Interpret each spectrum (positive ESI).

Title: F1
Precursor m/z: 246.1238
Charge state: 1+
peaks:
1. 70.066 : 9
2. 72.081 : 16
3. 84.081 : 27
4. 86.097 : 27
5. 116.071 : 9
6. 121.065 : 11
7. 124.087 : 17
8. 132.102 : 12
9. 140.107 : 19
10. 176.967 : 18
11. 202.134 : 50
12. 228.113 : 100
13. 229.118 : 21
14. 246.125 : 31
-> Likely formula C13H15N3O2 ([M+H]+, ion C13H16N3O2+). (p = 0.76). RT = 52 s.
Peak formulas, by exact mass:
- 246.125 C13H16N3O2+ (precursor)
- 228.113 C13H14N3O+ (H2O lost)
- 202.134 C12H16N3+ (CO2 lost)
- 124.087 C6H10N3+
- 121.065 C8H9O+
- 116.071 C5H10NO2+
- 86.097 C5H12N+
- 84.081 C5H10N+
- 72.081 C4H10N+
- 70.066 C4H8N+

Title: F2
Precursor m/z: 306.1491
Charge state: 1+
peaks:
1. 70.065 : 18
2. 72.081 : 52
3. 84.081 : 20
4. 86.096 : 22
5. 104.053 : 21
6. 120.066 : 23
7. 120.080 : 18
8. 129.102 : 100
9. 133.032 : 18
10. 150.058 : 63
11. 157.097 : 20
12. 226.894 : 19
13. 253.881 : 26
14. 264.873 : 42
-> Likely formula C12H23N3O4S ([M+H]+, ion C12H24N3O4S+). (p = 0.91). RT = 62 s.
Chance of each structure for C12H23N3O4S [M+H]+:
- 0.22 Val-Gly-Met, CSCCC(NC(=O)CNC(=O)C(N)C(C)C)C(=O)O
- 0.10 Gly-Val-Met, CSCCC(NC(=O)C(NC(=O)CN)C(C)C)C(=O)O
- 0.68 none of these
Peak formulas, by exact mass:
- 157.097 C7H13N2O2+
- 150.058 C5H12NO2S+
- 133.032 C5H9O2S+
- 129.102 C6H13N2O+
- 120.080 C8H10N+
- 120.066 C4H10NO3+
- 104.053 C4H10NS+
- 86.096 C5H12N+
- 84.081 C5H10N+
- 72.081 C4H10N+
- 70.065 C4H8N+

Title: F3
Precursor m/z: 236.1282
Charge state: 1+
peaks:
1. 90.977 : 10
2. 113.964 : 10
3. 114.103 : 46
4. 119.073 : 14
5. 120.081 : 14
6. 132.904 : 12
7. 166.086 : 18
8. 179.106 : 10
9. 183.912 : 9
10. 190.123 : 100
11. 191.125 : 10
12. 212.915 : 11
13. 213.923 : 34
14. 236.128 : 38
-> Likely formula C13H17NO3 ([M+H]+, ion C13H18NO3+). (p = 0.95). RT = 69 s.
Peak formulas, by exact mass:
- 236.128 C13H18NO3+ (precursor)
- 190.123 C12H16NO+ (CH2O2 lost)
- 179.106 C11H15O2+ (C2H3NO lost)
- 166.086 C9H12NO2+ (C4H6O lost)
- 120.081 C8H10N+
- 119.073 C8H9N+•

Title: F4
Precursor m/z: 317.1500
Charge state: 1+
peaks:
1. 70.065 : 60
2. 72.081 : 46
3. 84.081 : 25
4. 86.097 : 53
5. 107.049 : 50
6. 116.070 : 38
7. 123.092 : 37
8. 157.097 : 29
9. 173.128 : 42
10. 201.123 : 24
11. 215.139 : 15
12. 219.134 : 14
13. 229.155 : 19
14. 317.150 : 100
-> Composition C17H21N2O4+; not identified further. Another ion of the same compound would help confirm this. (p = 0.94). RT = 84 s.
Peak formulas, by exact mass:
- 317.150 C17H21N2O4+ (precursor)
- 201.123 C9H17N2O3+
- 157.097 C7H13N2O2+
- 123.092 C7H11N2+
- 116.070 C5H10NO2+
- 107.049 C7H7O+
- 86.097 C5H12N+
- 84.081 C5H10N+
- 72.081 C4H10N+
- 70.065 C4H8N+

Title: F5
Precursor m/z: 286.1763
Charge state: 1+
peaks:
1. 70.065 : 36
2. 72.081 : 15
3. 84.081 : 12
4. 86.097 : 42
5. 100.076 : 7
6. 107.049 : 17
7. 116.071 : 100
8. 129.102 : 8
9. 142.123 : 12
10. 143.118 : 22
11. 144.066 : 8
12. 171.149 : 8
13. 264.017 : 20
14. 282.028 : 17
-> Likely formula C13H23N3O4 ([M+H]+, ion C13H24N3O4+). Class: Carboxylic acids and derivatives. (p = 0.94). RT = 94 s.
Chance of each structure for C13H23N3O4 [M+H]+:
- 0.39 Gly-Ile-Pro, CCC(C)C(NC(=O)CN)C(=O)N1CCCC1C(=O)O
- 0.61 none of these
Peak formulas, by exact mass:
- 171.149 C9H19N2O+
- 144.066 C6H10NO3+
- 143.118 C7H15N2O+
- 142.123 C8H16NO+
- 129.102 C6H13N2O+
- 116.071 C5H10NO2+
- 107.049 C7H7O+
- 100.076 C5H10NO+
- 86.097 C5H12N+
- 84.081 C5H10N+
- 72.081 C4H10N+
- 70.065 C4H8N+

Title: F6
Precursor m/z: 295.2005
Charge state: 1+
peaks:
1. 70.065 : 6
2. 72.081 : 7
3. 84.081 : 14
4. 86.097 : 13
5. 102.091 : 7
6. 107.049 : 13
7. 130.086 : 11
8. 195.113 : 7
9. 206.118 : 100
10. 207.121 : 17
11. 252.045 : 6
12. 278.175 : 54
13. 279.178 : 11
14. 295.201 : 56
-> Best ion formula, uncertain: C16H27N2O3+. (p = 0.50). RT = 98 s.
Peak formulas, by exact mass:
- 295.201 C16H27N2O3+ (precursor)
- 278.175 C16H24NO3+ (NH3 lost)
- 206.118 C12H16NO2+ (C4H11NO lost)
- 195.113 C10H15N2O2+
- 130.086 C6H12NO2+
- 107.049 C7H7O+
- 102.091 C5H12NO+
- 86.097 C5H12N+
- 84.081 C5H10N+
- 72.081 C4H10N+
- 70.065 C4H8N+

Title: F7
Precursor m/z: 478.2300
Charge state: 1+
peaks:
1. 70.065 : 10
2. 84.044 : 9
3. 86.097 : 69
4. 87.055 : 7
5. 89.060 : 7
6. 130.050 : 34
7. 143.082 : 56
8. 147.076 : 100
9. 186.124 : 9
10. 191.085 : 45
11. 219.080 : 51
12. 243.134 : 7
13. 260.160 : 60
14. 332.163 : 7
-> Likely formula C19H35N5O7S ([M+H]+, ion C19H36N5O7S+). Class: Polypeptides. (p = 0.99). RT = 101 s.
Peak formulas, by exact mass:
- 332.163 C14H26N3O4S+
- 260.160 C11H22N3O4+
- 243.134 C11H19N2O4+
- 186.124 C8H16N3O2+
- 147.076 C5H11N2O3+
- 143.082 C6H11N2O2+
- 130.050 C5H8NO3+
- 89.060 C4H9O2+
- 87.055 C3H7N2O+
- 86.097 C5H12N+
- 84.044 C4H6NO+
- 70.065 C4H8N+

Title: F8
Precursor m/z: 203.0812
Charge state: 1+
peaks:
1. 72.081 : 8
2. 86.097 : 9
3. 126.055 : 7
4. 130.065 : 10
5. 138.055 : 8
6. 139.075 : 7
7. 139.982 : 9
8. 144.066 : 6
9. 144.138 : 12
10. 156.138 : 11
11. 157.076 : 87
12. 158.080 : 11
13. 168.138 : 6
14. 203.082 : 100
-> Likely formula C11H10N2O2 ([M+H]+, ion C11H11N2O2+). (p = 0.91). RT = 103 s.
Peak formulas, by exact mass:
- 203.082 C11H11N2O2+ (precursor)
- 157.076 C10H9N2+ (CH2O2 lost)
- 138.055 C7H8NO2+ (C4H3N lost)
- 130.065 C9H8N+ (C2H3NO2 lost)
- 126.055 C6H8NO2+ (C5H3N lost)

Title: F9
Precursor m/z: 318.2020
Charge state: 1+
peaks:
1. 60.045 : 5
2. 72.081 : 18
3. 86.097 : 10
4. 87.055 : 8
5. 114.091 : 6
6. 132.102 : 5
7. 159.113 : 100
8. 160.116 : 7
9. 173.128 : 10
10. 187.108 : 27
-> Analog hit: ValylIsoleucine | CCC(C)C(NC(=O)C(N)C(C)C)C(=O)O | [M+H]+ | delta +87.0320 | +C3H5NO2. Likely C14H27N3O5, observed as [M+H]+. The formula is firmer than the structure. RT = 108 s.
Peak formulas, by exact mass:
- 173.128 C8H17N2O2+
- 159.113 C7H15N2O2+
- 132.102 C6H14NO2+
- 86.097 C5H12N+
- 72.081 C4H10N+

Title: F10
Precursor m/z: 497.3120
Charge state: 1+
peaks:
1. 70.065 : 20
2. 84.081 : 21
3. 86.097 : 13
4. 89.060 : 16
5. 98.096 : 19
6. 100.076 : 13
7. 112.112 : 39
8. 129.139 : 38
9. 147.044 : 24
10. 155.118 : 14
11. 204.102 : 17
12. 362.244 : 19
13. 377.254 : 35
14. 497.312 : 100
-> Likely formula C28H40N4O4 ([M+H]+, ion C28H41N4O4+). (p = 0.90). RT = 109 s.
Chance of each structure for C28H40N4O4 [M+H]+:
- 0.20 O=C1CC(c2ccc(O)cc2)NCCCNCCCCN(C(=O)CCc2ccc(O)cc2)CCCN1 (in silico)
- 0.80 none of these
Peak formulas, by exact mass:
- 497.312 C28H41N4O4+ (precursor)
- 377.254 C20H33N4O3+
- 362.244 C20H32N3O3+
- 204.102 C12H14NO2+
- 155.118 C8H15N2O+
- 147.044 C9H7O2+
- 129.139 C7H17N2+
- 112.112 C7H14N+
- 100.076 C5H10NO+
- 98.096 C6H12N+
- 86.097 C5H12N+
- 84.081 C5H10N+
- 70.065 C4H8N+

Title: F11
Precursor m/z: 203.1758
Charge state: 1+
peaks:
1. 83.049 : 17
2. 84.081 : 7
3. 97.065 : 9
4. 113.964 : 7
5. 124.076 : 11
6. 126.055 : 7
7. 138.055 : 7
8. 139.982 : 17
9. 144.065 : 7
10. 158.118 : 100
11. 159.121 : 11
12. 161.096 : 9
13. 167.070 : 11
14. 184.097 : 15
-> Composition C10H23N2O2+; not identified further. (p = 0.93). RT = 109 s.
Peak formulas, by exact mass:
- 158.118 C8H16NO2+ (C2H7N lost)
- 97.065 C6H9O+
- 84.081 C5H10N+
- 83.049 C5H7O+

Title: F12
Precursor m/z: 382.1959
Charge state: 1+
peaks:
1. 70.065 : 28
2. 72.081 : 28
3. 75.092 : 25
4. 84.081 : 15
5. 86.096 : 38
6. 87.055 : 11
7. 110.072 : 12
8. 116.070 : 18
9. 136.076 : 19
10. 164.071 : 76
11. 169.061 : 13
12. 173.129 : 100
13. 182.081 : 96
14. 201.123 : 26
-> Likely formula C18H27N3O6 ([M+H]+, ion C18H28N3O6+). (p = 0.90). RT = 112 s.
Chance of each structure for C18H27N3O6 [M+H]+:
- 0.05 Ser-Ile-Tyr, CCC(C)C(NC(=O)C(N)CO)C(=O)NC(Cc1ccc(O)cc1)C(=O)O
- 0.04 Leu-Ser-Tyr, CC(C)CC(N)C(=O)NC(CO)C(=O)NC(Cc1ccc(O)cc1)C(=O)O
- 0.03 Ser-Leu-Tyr, CC(C)CC(NC(=O)C(N)CO)C(=O)NC(Cc1ccc(O)cc1)C(=O)O
- 0.03 Ile-Ser-Tyr, CCC(C)C(N)C(=O)NC(CO)C(=O)NC(Cc1ccc(O)cc1)C(=O)O
- 0.85 none of these
Peak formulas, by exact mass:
- 201.123 C9H17N2O3+
- 182.081 C9H12NO3+
- 173.129 C8H17N2O2+
- 169.061 C7H9N2O3+
- 164.071 C9H10NO2+
- 136.076 C8H10NO+
- 116.070 C5H10NO2+
- 110.072 C5H8N3+
- 87.055 C3H7N2O+
- 86.096 C5H12N+
- 84.081 C5H10N+
- 75.092 C3H11N2+
- 72.081 C4H10N+
- 70.065 C4H8N+

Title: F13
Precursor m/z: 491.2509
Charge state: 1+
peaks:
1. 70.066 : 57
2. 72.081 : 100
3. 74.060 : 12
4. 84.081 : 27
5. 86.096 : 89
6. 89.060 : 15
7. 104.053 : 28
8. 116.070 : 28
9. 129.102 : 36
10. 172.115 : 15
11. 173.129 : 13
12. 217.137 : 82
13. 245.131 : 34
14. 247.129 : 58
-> Composition C21H39N4O7S+; not identified further. (p = 1.00). RT = 119 s.
Peak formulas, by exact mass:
- 247.129 C10H19N2O5+
- 217.137 C10H21N2OS+
- 173.129 C8H17N2O2+
- 172.115 C9H18NS+
- 129.102 C6H13N2O+
- 116.070 C5H10NO2+
- 104.053 C4H10NS+
- 89.060 C4H9O2+
- 86.096 C5H12N+
- 84.081 C5H10N+
- 74.060 C3H8NO+
- 72.081 C4H10N+
- 70.066 C4H8N+

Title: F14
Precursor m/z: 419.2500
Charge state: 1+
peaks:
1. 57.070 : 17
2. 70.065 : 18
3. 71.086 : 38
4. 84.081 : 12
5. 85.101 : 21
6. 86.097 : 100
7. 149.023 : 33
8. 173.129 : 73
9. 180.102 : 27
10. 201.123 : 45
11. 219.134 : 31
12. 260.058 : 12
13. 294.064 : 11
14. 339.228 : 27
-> Likely formula C18H34N4O7 ([M+H]+, ion C18H35N4O7+). (p = 0.90). RT = 121 s.
Peak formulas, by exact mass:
- 219.134 C9H19N2O4+
- 201.123 C9H17N2O3+
- 180.102 C10H14NO2+
- 173.129 C8H17N2O2+
- 149.023 C8H5O3+
- 86.097 C5H12N+
- 85.101 C6H13+
- 84.081 C5H10N+
- 71.086 C5H11+
- 70.065 C4H8N+
- 57.070 C4H9+

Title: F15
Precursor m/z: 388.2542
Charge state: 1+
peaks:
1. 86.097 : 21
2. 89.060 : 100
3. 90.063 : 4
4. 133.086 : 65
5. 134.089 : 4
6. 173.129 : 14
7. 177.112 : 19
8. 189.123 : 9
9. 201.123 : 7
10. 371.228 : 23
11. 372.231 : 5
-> Composition C16H38NO9+; not identified further. (p = 1.00). RT = 121 s.
Peak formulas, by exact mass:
- 371.228 C16H35O9+ (NH3 lost)
- 177.112 C8H17O4+
- 133.086 C6H13O3+
- 89.060 C4H9O2+

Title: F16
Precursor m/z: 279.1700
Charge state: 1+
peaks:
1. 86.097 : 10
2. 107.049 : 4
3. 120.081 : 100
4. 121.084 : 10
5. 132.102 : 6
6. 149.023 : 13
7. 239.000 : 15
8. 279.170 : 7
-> Tentative: H-Phe-Leu-OH (C15H22N2O3, [M+H]+), O=C(NC(CC(C)C)C(=O)O)C(N)Cc1ccccc1, or a close isomer. The spectrum does not separate it from Phenylalanylisoleucine (CCC(C)C(NC(=O)C(N)Cc1ccccc1)C(=O)O). RT = 123 s.
Peak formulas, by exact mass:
- 279.170 C15H23N2O3+ (precursor)
- 132.102 C6H14NO2+
- 120.081 C8H10N+
- 86.097 C5H12N+

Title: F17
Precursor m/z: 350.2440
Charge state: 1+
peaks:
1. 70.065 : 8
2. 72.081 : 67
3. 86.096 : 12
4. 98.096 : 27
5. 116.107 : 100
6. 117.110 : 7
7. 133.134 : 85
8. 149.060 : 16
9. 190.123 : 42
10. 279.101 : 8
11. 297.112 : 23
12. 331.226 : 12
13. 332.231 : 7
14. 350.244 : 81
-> Best ion formula, uncertain: C19H32N3O3+. (p = 0.53). RT = 132 s.
Peak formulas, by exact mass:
- 350.244 C19H32N3O3+ (precursor)
- 332.231 C19H30N3O2+ (H2O lost)
- 331.226 C19H29N3O2+•
- 190.123 C12H16NO+
- 149.060 C9H9O2+
- 133.134 C6H17N2O+
- 116.107 C6H14NO+
- 98.096 C6H12N+
- 86.096 C5H12N+
- 72.081 C4H10N+
- 70.065 C4H8N+

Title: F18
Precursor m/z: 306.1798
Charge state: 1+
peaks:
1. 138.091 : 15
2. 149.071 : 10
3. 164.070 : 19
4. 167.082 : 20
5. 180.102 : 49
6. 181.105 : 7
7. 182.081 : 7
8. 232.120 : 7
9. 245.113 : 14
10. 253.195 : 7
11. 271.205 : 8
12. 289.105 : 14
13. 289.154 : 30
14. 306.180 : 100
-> Composition C16H24N3O3+; not identified further. (p = 0.98). RT = 142 s.
Peak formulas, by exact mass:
- 306.180 C16H24N3O3+ (precursor)
- 289.154 C16H21N2O3+ (NH3 lost)
- 232.120 C13H16N2O2+•
- 182.081 C9H12NO3+
- 180.102 C10H14NO2+
- 167.082 C8H11N2O2+
- 164.070 C9H10NO2+
- 149.071 C8H9N2O+
- 138.091 C8H12NO+

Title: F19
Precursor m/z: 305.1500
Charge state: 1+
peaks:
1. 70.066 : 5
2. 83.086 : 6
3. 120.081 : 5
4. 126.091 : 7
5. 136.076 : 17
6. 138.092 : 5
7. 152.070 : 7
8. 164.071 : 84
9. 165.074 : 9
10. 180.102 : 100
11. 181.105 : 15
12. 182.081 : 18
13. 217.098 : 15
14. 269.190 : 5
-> Composition C16H21N2O4+; not identified further. (p = 0.99). RT = 145 s.
Peak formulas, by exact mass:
- 217.098 C12H13N2O2+ (C4H8O2 lost)
- 182.081 C9H12NO3+
- 180.102 C10H14NO2+
- 164.071 C9H10NO2+
- 152.070 C8H10NO2+
- 138.092 C8H12NO+
- 136.076 C8H10NO+
- 126.091 C7H12NO+
- 120.081 C8H10N+
- 83.086 C6H11+
- 70.066 C4H8N+

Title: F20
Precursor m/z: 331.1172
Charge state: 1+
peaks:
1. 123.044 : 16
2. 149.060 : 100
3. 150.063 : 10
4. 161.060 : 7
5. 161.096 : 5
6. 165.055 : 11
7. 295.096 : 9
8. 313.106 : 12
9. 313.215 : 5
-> Likely formula C18H18O6 ([M+H]+, ion C18H19O6+). (p = 0.96). RT = 148 s.
Chance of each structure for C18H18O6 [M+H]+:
- 0.13 3,4-bis[(3,4-dihydroxyphenyl)methyl]oxolan-2-one, O=C1OCC(Cc2ccc(O)c(O)c2)C1Cc1ccc(O)c(O)c1
- 0.06 O=C1OCC(Cc2cc(O)cc(O)c2)C1Cc1cc(O)cc(O)c1 (in silico)
- 0.81 none of these
Peak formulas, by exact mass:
- 313.106 C18H17O5+ (H2O lost)
- 295.096 C18H15O4+ (2 H2O lost)
- 165.055 C9H9O3+
- 161.096 C11H13O+
- 161.060 C10H9O2+
- 149.060 C9H9O2+
- 123.044 C7H7O2+

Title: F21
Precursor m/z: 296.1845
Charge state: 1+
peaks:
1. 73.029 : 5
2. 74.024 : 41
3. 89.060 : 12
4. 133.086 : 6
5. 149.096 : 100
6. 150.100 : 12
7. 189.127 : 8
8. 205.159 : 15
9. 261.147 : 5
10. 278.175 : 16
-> Likely formula C16H25NO4 ([M+H]+, ion C16H26NO4+). (p = 0.85). RT = 148 s.
Peak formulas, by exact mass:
- 278.175 C16H24NO3+ (H2O lost)
- 261.147 C16H21O3+ (H2O + NH3 lost)
- 205.159 C14H21O+ (C2H5NO3 lost)
- 189.127 C13H17O+
- 149.096 C10H13O+
- 74.024 C2H4NO2+
- 73.029 C3H5O2+

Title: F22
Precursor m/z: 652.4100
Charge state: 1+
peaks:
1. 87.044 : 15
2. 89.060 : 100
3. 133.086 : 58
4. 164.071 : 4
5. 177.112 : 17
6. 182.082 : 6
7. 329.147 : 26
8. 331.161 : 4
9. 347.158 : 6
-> Composition C28H62NO15+; not identified further. Class: Organooxygen compounds. (p = 0.97). RT = 155 s.
Peak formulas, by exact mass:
- 331.161 C12H27O10+
- 329.147 C15H23NO7+•
- 182.082 C9H12NO3+
- 177.112 C8H17O4+
- 164.071 C9H10NO2+
- 133.086 C6H13O3+
- 89.060 C4H9O2+
- 87.044 C4H7O2+

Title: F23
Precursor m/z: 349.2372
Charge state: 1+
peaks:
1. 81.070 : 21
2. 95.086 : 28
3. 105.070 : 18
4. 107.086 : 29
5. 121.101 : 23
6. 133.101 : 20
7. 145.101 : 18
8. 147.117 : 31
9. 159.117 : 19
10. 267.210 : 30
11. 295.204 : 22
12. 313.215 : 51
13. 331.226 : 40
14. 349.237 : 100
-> Level 3: related to the [M+H-H2O]+ ion of cholic acid, CC(CCC(=O)O)C1CCC2C3C(O)CC4CC(O)CCC4(C)C3CC(O)C12C, with -C3H6 (-42.0470 Da). Ion formula C21H33O4+. The formula is firmer than the structure. RT = 173 s.
Peak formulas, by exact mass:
- 349.237 C21H33O4+ (precursor)
- 331.226 C21H31O3+ (H2O lost)
- 313.215 C21H29O2+ (2 H2O lost)
- 267.210 C20H27+ (CH6O4 lost)
- 159.117 C12H15+
- 147.117 C11H15+
- 145.101 C11H13+
- 133.101 C10H13+
- 107.086 C8H11+
- 105.070 C8H9+
- 95.086 C7H11+
- 81.070 C6H9+

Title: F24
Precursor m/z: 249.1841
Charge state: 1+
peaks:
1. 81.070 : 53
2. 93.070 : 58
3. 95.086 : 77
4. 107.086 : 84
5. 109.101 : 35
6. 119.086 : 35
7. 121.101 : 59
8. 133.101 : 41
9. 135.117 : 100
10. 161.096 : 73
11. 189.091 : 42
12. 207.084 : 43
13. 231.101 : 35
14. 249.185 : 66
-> Composition C16H25O2+; not identified further. (p = 1.00). RT = 175 s.
Peak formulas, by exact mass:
- 249.185 C16H25O2+ (precursor)
- 161.096 C11H13O+ (C5H12O lost)
- 135.117 C10H15+
- 133.101 C10H13+
- 119.086 C9H11+
- 109.101 C8H13+
- 107.086 C8H11+
- 95.086 C7H11+
- 93.070 C7H9+
- 81.070 C6H9+

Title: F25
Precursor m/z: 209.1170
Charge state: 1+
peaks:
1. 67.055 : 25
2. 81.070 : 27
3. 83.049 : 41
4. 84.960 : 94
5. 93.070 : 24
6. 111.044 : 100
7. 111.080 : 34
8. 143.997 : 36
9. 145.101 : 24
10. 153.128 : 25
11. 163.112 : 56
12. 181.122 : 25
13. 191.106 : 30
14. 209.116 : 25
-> Composition C12H17O3+; not identified further. (p = 1.00). RT = 179 s.
Peak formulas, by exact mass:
- 209.116 C12H17O3+ (precursor)
- 191.106 C12H15O2+ (H2O lost)
- 181.122 C11H17O2+ (CO lost)
- 163.112 C11H15O+ (CH2O2 lost)
- 153.128 C10H17O+ (C2O2 lost)
- 145.101 C11H13+ (CH2O2 + H2O lost)
- 111.080 C7H11O+ (C5H6O2 lost)
- 111.044 C6H7O2+ (C6H10O lost)
- 93.070 C7H9+
- 83.049 C5H7O+
- 81.070 C6H9+
- 67.055 C5H7+

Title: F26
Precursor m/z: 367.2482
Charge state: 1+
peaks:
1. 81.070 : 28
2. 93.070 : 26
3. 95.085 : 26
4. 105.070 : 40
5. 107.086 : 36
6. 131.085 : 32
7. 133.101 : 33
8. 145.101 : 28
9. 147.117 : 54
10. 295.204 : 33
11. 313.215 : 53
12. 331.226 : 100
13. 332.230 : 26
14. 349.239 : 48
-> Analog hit: Ciprostene | CCCCCC(O)C=CC1C(O)CC2(C)CC(=CCCCC(=O)O)CC12 | [M+H]+ | delta +1.9793 | +O -CH2. That gives C21H34O5 ([M+H]+). The link is tentative. RT = 180 s.
Peak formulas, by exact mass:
- 349.239 C21H33O4+ (H2O lost)
- 331.226 C21H31O3+ (2 H2O lost)
- 313.215 C21H29O2+ (3 H2O lost)
- 295.204 C21H27O+ (H8O4 lost)
- 147.117 C11H15+
- 145.101 C11H13+
- 133.101 C10H13+
- 131.085 C10H11+
- 107.086 C8H11+
- 105.070 C8H9+
- 95.085 C7H11+
- 93.070 C7H9+
- 81.070 C6H9+

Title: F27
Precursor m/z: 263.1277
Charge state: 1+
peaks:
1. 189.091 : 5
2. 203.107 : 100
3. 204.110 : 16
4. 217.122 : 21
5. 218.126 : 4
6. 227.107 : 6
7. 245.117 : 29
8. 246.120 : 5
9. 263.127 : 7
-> Composition C15H19O4+; not identified further. (p = 1.00). RT = 183 s.
Peak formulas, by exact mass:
- 263.127 C15H19O4+ (precursor)
- 245.117 C15H17O3+ (H2O lost)
- 227.107 C15H15O2+ (2 H2O lost)
- 217.122 C14H17O2+ (CH2O2 lost)
- 203.107 C13H15O2+ (C2H4O2 lost)
- 189.091 C12H13O2+ (C3H6O2 lost)

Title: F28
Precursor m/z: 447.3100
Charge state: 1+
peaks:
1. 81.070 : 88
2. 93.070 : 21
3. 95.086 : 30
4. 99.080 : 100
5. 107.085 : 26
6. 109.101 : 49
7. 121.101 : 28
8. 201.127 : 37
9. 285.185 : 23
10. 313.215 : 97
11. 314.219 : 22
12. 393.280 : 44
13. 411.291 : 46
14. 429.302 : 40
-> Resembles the [M+H]+ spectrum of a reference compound (CC(C(O)CCC(C)(C)O)C1CCC2(O)C3=C(CCC12C)C1(C)CC(O)C(O)CC1C(=O)C3, m/z 465.3211); the precursor differs by -H2O. Ion formula C27H43O5+. Treat the relationship as a lead only. RT = 185 s.
Peak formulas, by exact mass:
- 429.302 C27H41O4+ (H2O lost)
- 411.291 C27H39O3+ (2 H2O lost)
- 393.280 C27H37O2+ (3 H2O lost)
- 313.215 C21H29O2+
- 285.185 C19H25O2+
- 109.101 C8H13+
- 107.085 C8H11+
- 99.080 C6H11O+
- 95.086 C7H11+
- 93.070 C7H9+
- 81.070 C6H9+

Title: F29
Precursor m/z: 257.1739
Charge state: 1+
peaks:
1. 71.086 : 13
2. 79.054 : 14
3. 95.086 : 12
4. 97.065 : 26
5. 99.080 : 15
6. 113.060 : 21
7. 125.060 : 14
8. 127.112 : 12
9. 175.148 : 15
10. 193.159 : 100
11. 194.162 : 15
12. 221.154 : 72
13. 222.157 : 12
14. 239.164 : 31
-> Composition C14H25O4+; not identified further. (p = 1.00). RT = 191 s.
Peak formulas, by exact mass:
- 239.164 C14H23O3+ (H2O lost)
- 221.154 C14H21O2+ (2 H2O lost)
- 193.159 C13H21O+ (CH2O2 + H2O lost)
- 175.148 C13H19+ (CH6O4 lost)
- 127.112 C8H15O+
- 125.060 C7H9O2+
- 113.060 C6H9O2+
- 99.080 C6H11O+
- 97.065 C6H9O+
- 95.086 C7H11+
- 79.054 C6H7+
- 71.086 C5H11+

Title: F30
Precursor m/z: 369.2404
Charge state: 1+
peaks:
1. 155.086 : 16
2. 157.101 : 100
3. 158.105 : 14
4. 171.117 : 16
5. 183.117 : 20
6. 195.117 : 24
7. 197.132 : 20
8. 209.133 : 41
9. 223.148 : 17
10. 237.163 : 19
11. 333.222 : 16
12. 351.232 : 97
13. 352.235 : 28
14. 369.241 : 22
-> Composition C24H33O3+; not identified further. (p = 1.00). RT = 197 s.
Peak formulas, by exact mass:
- 369.241 C24H33O3+ (precursor)
- 351.232 C24H31O2+ (H2O lost)
- 333.222 C24H29O+ (2 H2O lost)
- 237.163 C18H21+
- 223.148 C17H19+
- 209.133 C16H17+
- 197.132 C15H17+
- 195.117 C15H15+
- 183.117 C14H15+
- 171.117 C13H15+
- 157.101 C12H13+
- 155.086 C12H11+

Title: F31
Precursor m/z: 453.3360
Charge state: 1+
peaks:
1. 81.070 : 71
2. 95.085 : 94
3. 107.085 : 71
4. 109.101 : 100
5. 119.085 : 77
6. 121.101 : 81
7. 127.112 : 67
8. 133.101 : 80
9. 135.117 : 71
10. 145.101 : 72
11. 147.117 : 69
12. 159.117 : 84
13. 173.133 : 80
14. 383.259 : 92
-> Composition C30H45O3+; not identified further. (p = 0.97). RT = 200 s.
Peak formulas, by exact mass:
- 383.259 C25H35O3+ (C5H10 lost)
- 173.133 C13H17+
- 159.117 C12H15+
- 147.117 C11H15+
- 145.101 C11H13+
- 135.117 C10H15+
- 133.101 C10H13+
- 127.112 C8H15O+
- 119.085 C9H11+
- 109.101 C8H13+
- 107.085 C8H11+
- 95.085 C7H11+
- 81.070 C6H9+

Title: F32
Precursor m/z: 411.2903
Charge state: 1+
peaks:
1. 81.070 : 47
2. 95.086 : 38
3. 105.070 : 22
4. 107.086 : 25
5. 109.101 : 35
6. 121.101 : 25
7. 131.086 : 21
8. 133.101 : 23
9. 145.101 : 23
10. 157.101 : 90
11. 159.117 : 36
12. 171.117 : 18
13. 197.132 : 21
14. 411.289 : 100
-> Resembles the [M+H-H2O]+ spectrum of Iloprost (CC#CCC(C)C(O)C=CC1C(O)CC2CC(=CCCCC(=O)O)CC21, m/z 343.2268); the precursor differs by +C5H8. Ion formula C27H39O3+. Treat the relationship as a lead only. RT = 202 s.
Peak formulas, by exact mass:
- 411.289 C27H39O3+ (precursor)
- 197.132 C15H17+
- 171.117 C13H15+
- 159.117 C12H15+
- 157.101 C12H13+
- 145.101 C11H13+
- 133.101 C10H13+
- 131.086 C10H11+
- 109.101 C8H13+
- 107.086 C8H11+
- 105.070 C8H9+
- 95.086 C7H11+
- 81.070 C6H9+

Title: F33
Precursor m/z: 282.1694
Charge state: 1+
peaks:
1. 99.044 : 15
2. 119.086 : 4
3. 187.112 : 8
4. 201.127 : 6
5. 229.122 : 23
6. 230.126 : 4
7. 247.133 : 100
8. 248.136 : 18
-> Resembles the [M+NH4]+ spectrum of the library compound (C=CC(C)(O)CCC=C(C)C1CC=C(C)C(=O)O1, m/z 268.1907); the precursor differs by +O -H2. So [M+NH4]+ of C15H20O4. The scaffold is a hypothesis. RT = 205 s.
Peak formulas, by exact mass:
- 247.133 C15H19O3+ (H2O + NH3 lost)
- 229.122 C15H17O2+ (2 H2O + NH3 lost)
- 201.127 C14H17O+ (CH7NO3 lost)
- 187.112 C13H15O+ (C2H9NO3 lost)
- 119.086 C9H11+
- 99.044 C5H7O2+

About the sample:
Source: Rattus norvegicus
Acquired on: Q Exactive
Run details: material: feces
Dataset: ONR RatStudy
